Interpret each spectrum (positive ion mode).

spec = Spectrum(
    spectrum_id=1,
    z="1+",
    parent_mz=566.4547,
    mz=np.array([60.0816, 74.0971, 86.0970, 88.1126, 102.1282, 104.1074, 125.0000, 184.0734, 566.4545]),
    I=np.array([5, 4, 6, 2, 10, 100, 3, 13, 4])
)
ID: The ion is C30H65NO6P+. Likely class: Glycerophospholipids. RT = 15.4 min Energy setting: 30.
Peak assignments: 60.0816 C3H10N+ | 86.0970 C5H12N+ | 102.1282 C6H16N+ | 104.1074 C5H14NO+ | 184.0734 C5H15NO4P+ | 566.4545 C30H65NO6P+ precursor

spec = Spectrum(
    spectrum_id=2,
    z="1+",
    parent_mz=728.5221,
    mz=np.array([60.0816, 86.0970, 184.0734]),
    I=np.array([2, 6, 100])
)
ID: [M+H]+ of PC 32:3, C40H74NO8P. RT = 15.6 min Energy setting: 30.
Peak assignments: 86.0970 C5H12N+ | 184.0734 C5H15NO4P+

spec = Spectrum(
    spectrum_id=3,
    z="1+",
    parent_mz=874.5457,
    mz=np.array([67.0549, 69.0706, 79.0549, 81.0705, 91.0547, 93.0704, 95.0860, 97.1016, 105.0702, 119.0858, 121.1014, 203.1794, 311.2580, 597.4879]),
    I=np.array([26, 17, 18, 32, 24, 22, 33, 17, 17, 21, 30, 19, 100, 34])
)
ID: The ion is C45H81NO13P+. Likely class: Glycerophospholipids. RT = 15.7 min Energy setting: 30.
Peak assignments: 67.0549 C5H7+ | 69.0706 C5H9+ | 79.0549 C6H7+ | 81.0705 C6H9+ | 91.0547 C7H7+ | 93.0704 C7H9+ | 95.0860 C7H11+ | 97.1016 C7H13+ | 105.0702 C8H9+ | 119.0858 C9H11+ | 121.1014 C9H13+ | 203.1794 C15H23+ | 311.2580 C19H35O3+

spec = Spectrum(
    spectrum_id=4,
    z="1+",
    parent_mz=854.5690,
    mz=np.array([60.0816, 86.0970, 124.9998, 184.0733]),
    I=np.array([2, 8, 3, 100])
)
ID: Level 3: PC 42:10 | C50H80NO8P | [M+H]+. RT = 15.4 min Energy setting: 30.
Peak assignments: 86.0970 C5H12N+ | 184.0733 C5H15NO4P+

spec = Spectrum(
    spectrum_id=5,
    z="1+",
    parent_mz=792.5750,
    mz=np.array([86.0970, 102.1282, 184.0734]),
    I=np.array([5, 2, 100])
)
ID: [M+H]+ of PC 34:1;O2, C42H82NO10P. RT = 15.3 min Energy setting: 30.
Peak assignments: 86.0970 C5H12N+ | 184.0734 C5H15NO4P+

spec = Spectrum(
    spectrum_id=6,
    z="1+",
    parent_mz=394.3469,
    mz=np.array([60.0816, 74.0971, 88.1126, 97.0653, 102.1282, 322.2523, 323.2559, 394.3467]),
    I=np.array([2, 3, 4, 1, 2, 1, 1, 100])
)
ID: The ion is best explained as C28H44N+. RT = 15.3 min Energy setting: 30.
Peak assignments: 60.0816 C3H10N+ | 74.0971 C4H12N+ | 88.1126 C5H14N+ | 102.1282 C6H16N+ | 322.2523 C23H32N+ | 394.3467 C28H44N+ precursor

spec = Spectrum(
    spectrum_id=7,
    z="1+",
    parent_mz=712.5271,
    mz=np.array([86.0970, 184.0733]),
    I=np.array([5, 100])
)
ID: ether phosphatidylcholine; PC O-32:4; C40H74NO7P; [M+H]+. RT = 15.7 min Energy setting: 30.
Peak assignments: 86.0970 C5H12N+ | 184.0733 C5H15NO4P+

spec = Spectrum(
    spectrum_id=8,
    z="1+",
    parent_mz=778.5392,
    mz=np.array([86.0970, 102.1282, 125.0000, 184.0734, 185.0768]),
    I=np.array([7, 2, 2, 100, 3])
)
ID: phosphatidylcholine; PC 36:6; C44H76NO8P; [M+H]+. RT = 15.3 min Energy setting: 30.
Peak assignments: 86.0970 C5H12N+ | 184.0734 C5H15NO4P+

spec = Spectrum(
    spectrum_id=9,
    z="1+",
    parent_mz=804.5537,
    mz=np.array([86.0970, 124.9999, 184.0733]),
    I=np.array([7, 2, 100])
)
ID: Likely formula C46H78NO8P ([M+H]+, ion C46H79NO8P+). Likely class: Glycerophospholipids. RT = 15.6 min Energy setting: 30.
Peak assignments: 86.0970 C5H12N+ | 184.0733 C5H15NO4P+

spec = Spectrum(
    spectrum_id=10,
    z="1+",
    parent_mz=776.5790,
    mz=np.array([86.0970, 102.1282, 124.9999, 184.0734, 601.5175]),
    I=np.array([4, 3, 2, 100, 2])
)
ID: The ion is C42H83NO9P+. Likely class: Glycerophospholipids. RT = 15.3 min Energy setting: 30.
Peak assignments: 184.0734 C5H15NO4P+

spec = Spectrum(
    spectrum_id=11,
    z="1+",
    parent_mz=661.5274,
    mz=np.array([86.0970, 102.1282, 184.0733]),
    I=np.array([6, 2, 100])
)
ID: Unassigned. RT = 15.4 min Energy setting: 30.

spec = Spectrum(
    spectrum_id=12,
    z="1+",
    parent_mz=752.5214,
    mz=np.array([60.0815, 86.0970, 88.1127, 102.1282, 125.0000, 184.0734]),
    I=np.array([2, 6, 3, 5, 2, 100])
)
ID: Level 3: PC 34:5 | C42H74NO8P | [M+H]+. RT = 15.2 min Energy setting: 30.
Peak assignments: 86.0970 C5H12N+ | 102.1282 C6H16N+ | 184.0734 C5H15NO4P+

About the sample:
Organism or sample type: Homo sapiens
MS platform: Thermo Q Exactive Orbitrap
Study design: Untargeted lipidomics of MiaPaCa-2 pancreatic cancer cells compared between control and cystine limitation stress adapted (CLSA) cells. The study asks how chronic cystine limitation reprograms lipid metabolism.
Preparation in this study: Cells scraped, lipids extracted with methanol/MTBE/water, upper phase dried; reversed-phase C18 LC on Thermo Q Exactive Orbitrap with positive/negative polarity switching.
Sample: material: pancreatic cancer cells; strain: MiaPaCa-2; extract: methanol/MTBE/water lipid extraction (upper MTBE phase); chromatography: Reversed phase; Cadenza CD-C18 HPLC column (3.0 μm) 2.0 mm i.d. x 150 mm length (Imtakt, CD025)
Study: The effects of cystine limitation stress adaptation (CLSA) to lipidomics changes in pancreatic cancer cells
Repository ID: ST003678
